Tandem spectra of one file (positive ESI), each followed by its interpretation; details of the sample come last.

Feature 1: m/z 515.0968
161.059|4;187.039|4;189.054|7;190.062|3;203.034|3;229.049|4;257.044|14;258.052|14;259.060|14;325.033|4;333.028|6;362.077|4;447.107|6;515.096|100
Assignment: The ion is C28H19O10+. (p = 0.99). RT 269 s.

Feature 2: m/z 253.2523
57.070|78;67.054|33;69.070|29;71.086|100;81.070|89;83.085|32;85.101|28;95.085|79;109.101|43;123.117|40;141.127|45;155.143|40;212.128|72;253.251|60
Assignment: The ion is C17H33O+. Likely class: Fatty Acyls. (p = 1.00). RT 372 s.

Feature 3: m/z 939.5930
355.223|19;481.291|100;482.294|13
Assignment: Ion C56H84NaO10+, likely [2M+Na]+ of C28H42O5; structure open. Likely class: Prenol lipids. This ion alone may not settle the call. (p = 0.90). RT 477 s.

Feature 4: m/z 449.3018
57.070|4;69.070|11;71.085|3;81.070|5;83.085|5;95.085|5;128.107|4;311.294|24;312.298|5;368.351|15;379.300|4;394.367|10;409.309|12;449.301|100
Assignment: The ion is C28H42NaO3+. This ion alone may not settle the call. (p = 0.97). RT 534 s.

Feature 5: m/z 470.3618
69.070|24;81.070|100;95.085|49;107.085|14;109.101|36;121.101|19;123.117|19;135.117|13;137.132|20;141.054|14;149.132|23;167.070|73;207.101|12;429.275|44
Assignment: Fragment formulas: 167.070 C9H11O3+, 81.070 C6H9+. The ion is C30H48NO3+. Likely class: Prenol lipids. (p = 1.00). RT 551 s.

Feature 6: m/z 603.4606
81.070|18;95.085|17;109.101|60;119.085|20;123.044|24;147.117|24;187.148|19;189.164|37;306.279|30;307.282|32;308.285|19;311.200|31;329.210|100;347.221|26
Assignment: Ion C37H63O6+, likely [M+H]+ of C37H62O6; structure open. (p = 0.80). RT 587 s.

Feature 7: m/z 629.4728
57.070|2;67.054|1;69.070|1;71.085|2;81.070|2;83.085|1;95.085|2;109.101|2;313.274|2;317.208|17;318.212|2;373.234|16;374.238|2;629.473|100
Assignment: Ion C37H66NaO6+, likely [M+Na]+ of C37H66O6; structure open. Likely class: Glycerolipids. (p = 0.95). RT 617 s.

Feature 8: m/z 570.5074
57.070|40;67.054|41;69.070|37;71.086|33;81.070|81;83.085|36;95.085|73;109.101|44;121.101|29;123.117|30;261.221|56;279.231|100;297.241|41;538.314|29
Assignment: Peaks explained: 279.231 C18H31O2+, 261.221 C18H29O+, 95.085 C7H11+, 81.070 C6H9+. Ion C34H68NO5+, likely [M+NH4]+ of C34H64O5; structure open. Likely class: Fatty Acyls. (p = 0.98). RT 622 s.

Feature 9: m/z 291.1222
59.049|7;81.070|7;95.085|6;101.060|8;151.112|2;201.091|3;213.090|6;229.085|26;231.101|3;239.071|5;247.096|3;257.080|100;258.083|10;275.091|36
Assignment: The ion is C16H19O5+. (p = 0.97). RT 654 s.

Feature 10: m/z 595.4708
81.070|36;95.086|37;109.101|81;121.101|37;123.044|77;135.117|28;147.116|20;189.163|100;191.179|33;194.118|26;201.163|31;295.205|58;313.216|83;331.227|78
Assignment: Fragments: 331.227 C21H31O3+, 313.216 C21H29O2+, 295.205 C21H27O+, 189.163 C14H21+, 123.044 C7H7O2+, 109.101 C8H13+. Best ion formula, uncertain: C39H63O4+. (p = 0.76). RT 680 s.

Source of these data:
Source: Alternaria
Mass spectrometer: Q Exactive
Material: fungal culture extract
Method: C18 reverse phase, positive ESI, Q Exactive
Time: 3 weeks
Extract: ethyl acetate
Study: Chemical and Genetic Fungal Diversity
